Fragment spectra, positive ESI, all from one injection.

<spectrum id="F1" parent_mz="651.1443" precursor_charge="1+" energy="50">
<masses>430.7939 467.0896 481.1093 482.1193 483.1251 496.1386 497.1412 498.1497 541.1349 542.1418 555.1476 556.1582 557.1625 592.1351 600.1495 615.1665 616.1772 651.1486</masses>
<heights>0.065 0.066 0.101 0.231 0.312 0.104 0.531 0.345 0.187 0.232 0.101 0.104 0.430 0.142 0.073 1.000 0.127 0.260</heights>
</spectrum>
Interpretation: Unknown. tR 3.0 min.

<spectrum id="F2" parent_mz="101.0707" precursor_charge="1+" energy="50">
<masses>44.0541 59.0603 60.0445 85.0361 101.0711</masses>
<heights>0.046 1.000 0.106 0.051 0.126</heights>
<ion>"" "C2H7N2+ (loss of C2H2O)" "C2H6NO+ (loss of C2H3N)" "" "C4H9N2O+ precursor"</ion>
</spectrum>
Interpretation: Ion formula C4H9N2O+; adduct and structure open. tR 3.1 min.

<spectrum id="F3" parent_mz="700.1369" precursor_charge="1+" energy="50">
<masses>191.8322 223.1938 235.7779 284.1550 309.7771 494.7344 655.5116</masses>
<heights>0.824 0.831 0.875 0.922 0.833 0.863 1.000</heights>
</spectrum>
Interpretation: No confident match or formula. tR 3.0 min.

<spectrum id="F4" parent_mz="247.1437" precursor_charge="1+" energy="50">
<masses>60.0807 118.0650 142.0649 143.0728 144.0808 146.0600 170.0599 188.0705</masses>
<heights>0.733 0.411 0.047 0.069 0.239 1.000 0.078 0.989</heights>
<ion>"C3H10N+ protonated trimethylamine" "C8H8N+ from *c1c[nH]c2ccccc12" "C10H8N+ (loss of C4H11NO2)" "" "C10H10N+ (loss of C4H9NO2)" "C9H8NO+ (loss of C5H11NO)" "C11H8NO+ (loss of C3H11NO)" "C11H10NO2+ (loss of C3H9N)"</ion>
</spectrum>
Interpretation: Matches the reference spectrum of Hypaphorine. Formula C14H18N2O2, ion [M+H]+, structure C[N+](C)(C)C(Cc1c[nH]c2ccccc12)C(=O)[O-]. Regioisomers cannot be ruled out by MS2. Belongs to Organic acids and derivatives / Carboxylic acids and derivatives. tR 3.0 min.

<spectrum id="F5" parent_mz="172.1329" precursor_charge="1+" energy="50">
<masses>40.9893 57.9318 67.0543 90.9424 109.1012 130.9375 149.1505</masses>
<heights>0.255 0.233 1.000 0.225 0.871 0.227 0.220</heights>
<ion>"" "" "C5H7+ (loss of C4H11NO2)" "" "C8H13+ (loss of CH5NO2)" "" ""</ion>
</spectrum>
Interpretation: Ion formula C9H18NO2+; adduct and structure open. tR 3.0 min.

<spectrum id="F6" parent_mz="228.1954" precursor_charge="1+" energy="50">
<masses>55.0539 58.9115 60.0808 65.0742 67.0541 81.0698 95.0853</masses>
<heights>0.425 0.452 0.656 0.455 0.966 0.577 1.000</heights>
<ion>"C4H7+ (loss of C9H19NO2)" "" "" "" "C5H7+ (loss of C8H19NO2)" "C6H9+ (loss of C7H17NO2)" "C7H11+ (loss of C6H15NO2)"</ion>
</spectrum>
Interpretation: Ion formula C13H26NO2+; adduct and structure open. tR 3.0 min.

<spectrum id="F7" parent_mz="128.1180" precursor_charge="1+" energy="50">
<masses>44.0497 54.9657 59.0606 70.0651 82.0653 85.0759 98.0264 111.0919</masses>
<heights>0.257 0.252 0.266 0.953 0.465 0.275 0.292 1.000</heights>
<ion>"C2H6N+ (loss of C4H8N2)" "" "C2H7N2+ (loss of C4H7N)" "C4H8N+ (loss of C2H6N2)" "C5H8N+ (loss of CH6N2)" "C4H9N2+ (loss of C2H5N)" "" "C6H11N2+ (loss of NH3)"</ion>
</spectrum>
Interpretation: Ion formula C6H14N3+; adduct and structure open. tR 3.1 min.

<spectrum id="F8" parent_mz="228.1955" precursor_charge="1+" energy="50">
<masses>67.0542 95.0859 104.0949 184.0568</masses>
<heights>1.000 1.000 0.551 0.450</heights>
<ion>"C5H7+ (loss of C8H19NO2)" "C7H11+ (loss of C6H15NO2)" "" ""</ion>
</spectrum>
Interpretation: Ion formula C13H26NO2+; adduct and structure open. tR 3.1 min.

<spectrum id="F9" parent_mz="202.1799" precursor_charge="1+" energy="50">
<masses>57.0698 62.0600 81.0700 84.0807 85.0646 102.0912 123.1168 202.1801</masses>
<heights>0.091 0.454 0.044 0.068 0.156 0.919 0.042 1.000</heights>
<ion>"C4H9+ (loss of C7H15NO2)" "C2H8NO+ (loss of C9H16O)" "C6H9+ (loss of C5H15NO2)" "C5H10N+ tetrahydropyridinium (piperidine type)" "C5H9O+ (loss of C6H15NO)" "C5H12NO+ (loss of C6H12O)" "C9H15+ (loss of C2H9NO2)" "C11H24NO2+ precursor"</ion>
</spectrum>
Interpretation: Level 2: 4-Hydroxy-1-(2-hydroxyethyl)-2,2,6,6-tetramethylpiperidine | C11H23NO2 | [M+H]+ | CC1(C)CC(O)CC(C)(C)N1CCO. tR 3.1 min.

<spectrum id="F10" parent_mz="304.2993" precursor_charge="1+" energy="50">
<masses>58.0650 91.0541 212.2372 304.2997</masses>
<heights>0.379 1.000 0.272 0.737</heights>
<ion>"C3H8N+" "C7H7+" "C14H30N+ (loss of C7H8)" "C21H38N+ precursor"</ion>
</spectrum>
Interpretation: Benzododecinium, CCCCCCCCCCCC[N+](C)(C)Cc1ccccc1 or a close isomer (C21H38N, [M]+). Likely class: Benzene and substituted derivatives. tR 3.1 min.
Ranked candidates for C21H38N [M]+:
- 0.97 Benzododecinium, CCCCCCCCCCCC[N+](C)(C)Cc1ccccc1
- 0.03 something else

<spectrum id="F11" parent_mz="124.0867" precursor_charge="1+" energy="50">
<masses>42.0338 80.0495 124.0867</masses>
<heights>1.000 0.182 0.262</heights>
<ion>"C2H4N+ (loss of C4H6N2)" "C5H6N+ (loss of CH4N2)" "C6H10N3+ precursor"</ion>
</spectrum>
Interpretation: Ion formula C6H10N3+; adduct and structure open. tR 3.0 min.

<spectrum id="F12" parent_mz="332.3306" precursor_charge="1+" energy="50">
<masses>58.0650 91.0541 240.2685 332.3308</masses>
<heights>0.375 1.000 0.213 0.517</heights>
<ion>"C3H8N+" "C7H7+" "C16H34N+ (loss of C7H8)" "C23H42N+ precursor"</ion>
</spectrum>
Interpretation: Benzyl-dimethyl-tetradecylammonium, CCCCCCCCCCCCCC[N+](C)(C)Cc1ccccc1 or a close isomer (C23H42N, [M]+). Likely class: Benzene and substituted derivatives. tR 3.1 min.
Ranked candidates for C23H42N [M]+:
- 0.97 Benzyl-dimethyl-tetradecylammonium, CCCCCCCCCCCCCC[N+](C)(C)Cc1ccccc1
- 0.03 something else

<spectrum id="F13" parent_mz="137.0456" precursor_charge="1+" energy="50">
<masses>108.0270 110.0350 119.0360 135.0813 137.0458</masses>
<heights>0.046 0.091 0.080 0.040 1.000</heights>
<ion>"" "C4H4N3O+ (loss of HCN)" "C5H3N4+ (loss of H2O)" "" "C5H5N4O+ precursor"</ion>
</spectrum>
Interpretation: Ion C5H5N4O+, likely [M+H]+ of C5H4N4O; structure open. tR 3.0 min.
Ranked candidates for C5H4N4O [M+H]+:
- 0.43 Allopurinol, Oc1ncnc2n[nH]cc12
- 0.07 Hypoxanthine, Oc1ncnc2nc[nH]c12
- 0.50 something else

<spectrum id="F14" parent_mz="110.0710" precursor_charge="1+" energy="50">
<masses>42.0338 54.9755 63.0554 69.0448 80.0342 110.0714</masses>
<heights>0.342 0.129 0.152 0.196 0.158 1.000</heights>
<ion>"C2H4N+ (loss of C3H4N2)" "" "" "C3H5N2+ (loss of C2H3N)" "" "C5H8N3+ precursor"</ion>
</spectrum>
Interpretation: Ion formula C5H8N3+; adduct and structure open. tR 3.0 min.

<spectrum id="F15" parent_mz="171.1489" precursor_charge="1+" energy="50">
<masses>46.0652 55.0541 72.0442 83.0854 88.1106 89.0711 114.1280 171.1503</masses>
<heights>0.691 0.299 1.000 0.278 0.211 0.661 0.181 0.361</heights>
<ion>"C2H8N+ (loss of C7H11NO)" "C4H7+ (loss of C5H12N2O)" "C3H6NO+ (loss of C6H13N)" "C6H11+ from *C1CCCCC1" "" "C3H9N2O+ (loss of C6H10)" "C7H16N+ (loss of C2H3NO)" "C9H19N2O+ precursor"</ion>
</spectrum>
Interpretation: C9H18N2O, seen as [M+H]+; assigned to 3-Cyclohexyl-1,1-dimethylurea, CN(C)C(=O)NC1CCCCC1. Likely class: Organic carbonic acids and derivatives. tR 3.1 min.
Ranked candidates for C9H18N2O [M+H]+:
- 0.92 3-Cyclohexyl-1,1-dimethylurea, CN(C)C(=O)NC1CCCCC1
- 0.08 something else

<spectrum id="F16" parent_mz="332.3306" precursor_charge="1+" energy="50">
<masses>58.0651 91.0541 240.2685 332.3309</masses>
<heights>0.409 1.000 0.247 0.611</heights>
<ion>"C3H8N+" "C7H7+" "C16H34N+ (loss of C7H8)" "C23H42N+ precursor"</ion>
</spectrum>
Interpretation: Benzyl-dimethyl-tetradecylammonium, CCCCCCCCCCCCCC[N+](C)(C)Cc1ccccc1 or a close isomer (C23H42N, [M]+). Likely class: Benzene and substituted derivatives. tR 3.0 min.
Ranked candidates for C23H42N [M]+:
- 0.97 Benzyl-dimethyl-tetradecylammonium, CCCCCCCCCCCCCC[N+](C)(C)Cc1ccccc1
- 0.03 something else

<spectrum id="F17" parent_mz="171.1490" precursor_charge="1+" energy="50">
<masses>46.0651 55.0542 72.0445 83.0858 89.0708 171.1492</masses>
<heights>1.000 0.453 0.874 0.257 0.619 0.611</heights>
<ion>"C2H8N+ (loss of C7H11NO)" "C4H7+ (loss of C5H12N2O)" "C3H6NO+ (loss of C6H13N)" "C6H11+ from *C1CCCCC1" "C3H9N2O+ (loss of C6H10)" "C9H19N2O+ precursor"</ion>
</spectrum>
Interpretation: C9H18N2O, seen as [M+H]+; assigned to 3-Cyclohexyl-1,1-dimethylurea, CN(C)C(=O)NC1CCCCC1. Likely class: Organic carbonic acids and derivatives. tR 3.0 min.
Ranked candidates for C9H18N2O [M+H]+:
- 0.92 3-Cyclohexyl-1,1-dimethylurea, CN(C)C(=O)NC1CCCCC1
- 0.08 something else

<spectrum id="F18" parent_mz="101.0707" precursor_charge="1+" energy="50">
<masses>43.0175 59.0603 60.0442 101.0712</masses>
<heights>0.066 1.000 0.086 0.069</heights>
<ion>"C2H3O+ (loss of C2H6N2)" "C2H7N2+ (loss of C2H2O)" "C2H6NO+ (loss of C2H3N)" "C4H9N2O+ precursor"</ion>
</spectrum>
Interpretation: Ion C4H9N2O+, likely [M+H]+ of C4H8N2O; structure open. tR 3.0 min.

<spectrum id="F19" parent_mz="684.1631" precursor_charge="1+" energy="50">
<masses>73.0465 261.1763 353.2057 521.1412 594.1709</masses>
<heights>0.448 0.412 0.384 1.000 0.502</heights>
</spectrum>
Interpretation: No annotation. tR 3.1 min.

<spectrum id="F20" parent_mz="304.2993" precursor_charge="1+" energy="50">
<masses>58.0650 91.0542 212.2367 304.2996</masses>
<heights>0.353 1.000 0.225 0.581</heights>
<ion>"C3H8N+" "C7H7+" "C14H30N+ (loss of C7H8)" "C21H38N+ precursor"</ion>
</spectrum>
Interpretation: Ion formula C21H38N+; adduct and structure open. Likely class: Benzene and substituted derivatives. tR 3.0 min.

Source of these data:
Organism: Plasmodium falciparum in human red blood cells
Acquired on: Thermo Orbitrap Exploris 240
Material: red blood cells
Strain: PfD7-GFP
Time: 8 h
Health: infected
Dose: 41 µM
This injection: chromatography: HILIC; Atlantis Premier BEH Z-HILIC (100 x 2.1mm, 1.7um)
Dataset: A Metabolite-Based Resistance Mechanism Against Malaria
